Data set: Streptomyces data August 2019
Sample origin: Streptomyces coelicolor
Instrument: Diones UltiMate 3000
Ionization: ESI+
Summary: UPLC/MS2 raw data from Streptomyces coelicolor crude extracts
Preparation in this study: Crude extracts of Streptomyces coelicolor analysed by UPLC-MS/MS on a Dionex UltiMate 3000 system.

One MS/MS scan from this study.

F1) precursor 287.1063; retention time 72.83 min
105.034 = 54 C7H5O+ (C13H10O lost) / 209.059 = 999 C14H9O2+ (C6H6 lost)
227.142 = 54 / 269.095 = 385 C20H13O+ (H2O lost)
287.106 = 408 C20H15O2+ (precursor)

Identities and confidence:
F1 (287.1063): Ion C20H15O2+, likely [M+H]+ of C20H14O2; structure open. Estimated probability 0.97.
Structure candidates, most likely first: 3,3-diphenyl-2-benzofuran-1-one, O=C1OC(c2ccccc2)(c2ccccc2)c2ccccc21 as [M+H]+: 12% | 2-[hydroxy(diphenyl)methyl]benzoic acid, O=C(O)c1ccccc1C(O)(c1ccccc1)c1ccccc1 as [M+H-H2O]+: 9% | 10-hydroxy-10-phenylanthracen-9-one, O=C1c2ccccc2C(O)(c2ccccc2)c2ccccc21 as [M+H]+: 4% | (2-benzoylphenyl)-phenylmethanone, O=C(c1ccccc1)c1ccccc1C(=O)c1ccccc1 as [M+H]+: 3% | not listed: 72%
